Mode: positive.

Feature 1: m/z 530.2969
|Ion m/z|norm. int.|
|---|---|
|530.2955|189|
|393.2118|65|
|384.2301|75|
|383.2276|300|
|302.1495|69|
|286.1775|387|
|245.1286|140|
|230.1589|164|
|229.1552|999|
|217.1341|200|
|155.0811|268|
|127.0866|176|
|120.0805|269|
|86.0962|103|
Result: C27H40N5O6+; most likely C27H39N5O6 as [M+H]+. No structure assigned. Likely class: Polypeptides. Retention time: 162 s.
Peaks: 530.2955: precursor; 393.2118: C19H29N4O5+; 383.2276: C18H31N4O5+; 302.1495: C16H20N3O3+; 286.1775: C13H24N3O4+; 245.1286: C14H17N2O2+; 229.1552: C11H21N2O3+; 217.1341: C13H17N2O+; 155.0811: C7H11N2O2+; 127.0866: C6H11N2O+; 120.0805: C8H10N+; 86.0962: C5H12N+
Chance of each structure for C27H39N5O6 [M+H]+: CCC(C)C(NC(=O)C1CCCN1C(=O)CNC(=O)C1CCCN1C(=O)C(N)Cc1ccccc1)C(=O)O 30%; CC(C)CC(NC(=O)C1CCCN1C(=O)CNC(=O)C1CCCN1C(=O)C(N)Cc1ccccc1)C(=O)O (in silico) 7%; something else 63%

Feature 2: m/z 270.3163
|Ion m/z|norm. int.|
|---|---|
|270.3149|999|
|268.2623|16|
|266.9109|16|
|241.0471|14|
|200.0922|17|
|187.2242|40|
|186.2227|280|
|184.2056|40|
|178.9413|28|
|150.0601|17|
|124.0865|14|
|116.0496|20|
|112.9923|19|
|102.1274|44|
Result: The ion is C18H40N+. Likely class: Organonitrogen compounds. Retention time: 322 s.
Peaks: 270.3149: precursor; 186.2227: C12H28N+ loss of C6H12; 184.2056: C12H26N+ loss of C6H14; 102.1274: C6H16N+

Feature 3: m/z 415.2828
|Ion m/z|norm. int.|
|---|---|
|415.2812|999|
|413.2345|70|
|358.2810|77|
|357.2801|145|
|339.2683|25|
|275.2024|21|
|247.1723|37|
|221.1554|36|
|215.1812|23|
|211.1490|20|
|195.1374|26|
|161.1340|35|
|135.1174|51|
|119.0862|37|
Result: [M+Na]+ of C24H40O4: ChenoDeoxyCholic acid, CC(CCC(=O)O)C1CCC2C3C(O)CC4CC(O)CCC4(C)C3CCC12C, or an isomer much like it. Likely class: Steroids and steroid derivatives. Retention time: 352 s.
Peaks: 415.2812: precursor; 357.2801: C24H37O2+ loss of H3NaO2; 275.2024: C18H27O2+; 211.1490: C16H19+; 195.1374: C12H19O2+; 135.1174: C10H15+; 119.0862: C9H11+
Chance of each structure for C24H40O4 [M+Na]+: Deoxycholic acid, CC(CCC(=O)O)C1CCC2C3CCC4CC(O)CCC4(C)C3CC(O)C12C 30%; ChenoDeoxyCholic acid, CC(CCC(=O)O)C1CCC2C3C(O)CC4CC(O)CCC4(C)C3CCC12C 6%; CC(CCC(=O)O)C1CCC2C3CCC4CC(O)CCC4(C)C3C(O)CC12C 5%; Hyodeoxycholic acid, CC(CCC(=O)O)C1CCC2C3CC(O)C4CC(O)CCC4(C)C3CCC12C 3%; something else 56%

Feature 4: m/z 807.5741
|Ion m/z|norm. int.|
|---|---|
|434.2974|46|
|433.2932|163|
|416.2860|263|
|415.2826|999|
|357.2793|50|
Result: The ion is C48H80NaO8+. Likely class: Steroids and steroid derivatives. Retention time: 353 s.
Peaks: 357.2793: C24H37O2+

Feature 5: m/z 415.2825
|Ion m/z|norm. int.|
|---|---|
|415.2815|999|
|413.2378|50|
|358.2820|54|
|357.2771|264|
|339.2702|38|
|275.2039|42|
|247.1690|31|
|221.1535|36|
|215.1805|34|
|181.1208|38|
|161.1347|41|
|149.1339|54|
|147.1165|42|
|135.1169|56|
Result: The ion is C24H40NaO4+. Likely class: Steroids and steroid derivatives. Retention time: 354 s.
Peaks: 415.2815: precursor; 357.2771: C22H38NaO2+ loss of C2H2O2; 339.2702: C24H35O+ loss of H5NaO3; 247.1690: C16H23O2+; 221.1535: C14H21O2+; 215.1805: C16H23+; 181.1208: C9H18NaO2+; 147.1165: C11H15+; 135.1169: C10H15+

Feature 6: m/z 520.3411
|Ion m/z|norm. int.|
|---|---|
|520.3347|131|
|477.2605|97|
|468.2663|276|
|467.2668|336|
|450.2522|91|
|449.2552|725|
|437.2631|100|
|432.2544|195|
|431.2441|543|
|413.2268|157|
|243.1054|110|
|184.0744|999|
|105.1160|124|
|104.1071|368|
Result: Lipid: LPC 18:2 (C26H50NO7P, [M+H]+). Retention time: 360 s.
Peaks: 520.3347: precursor; 431.2441: C21H38NO6P+•; 184.0744: C5H15NO4P+; 104.1071: C5H14NO+

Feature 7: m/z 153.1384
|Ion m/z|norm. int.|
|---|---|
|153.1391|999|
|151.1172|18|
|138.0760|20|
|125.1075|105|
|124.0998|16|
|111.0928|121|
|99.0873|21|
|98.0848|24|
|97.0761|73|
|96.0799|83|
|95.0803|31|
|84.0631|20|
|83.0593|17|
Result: The ion is C9H17N2+. Likely class: Azepanes. Retention time: 413 s.
Peaks: 153.1391: precursor; 125.1075: C7H13N2+ loss of C2H4; 111.0928: C6H11N2+ loss of C3H6; 97.0761: C5H9N2+ loss of C4H8

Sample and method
Organism or sample type: Prevotella disiens
Mass spectrometer: maXis
Preparation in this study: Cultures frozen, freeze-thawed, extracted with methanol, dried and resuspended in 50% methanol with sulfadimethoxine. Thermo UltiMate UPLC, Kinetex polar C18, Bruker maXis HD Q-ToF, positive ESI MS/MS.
Time: 72 h anaerobic incubation
Strain: Prevotella disiens DNF00882
Medium: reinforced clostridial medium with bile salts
Material: bacterial culture
Extract: methanol
Method: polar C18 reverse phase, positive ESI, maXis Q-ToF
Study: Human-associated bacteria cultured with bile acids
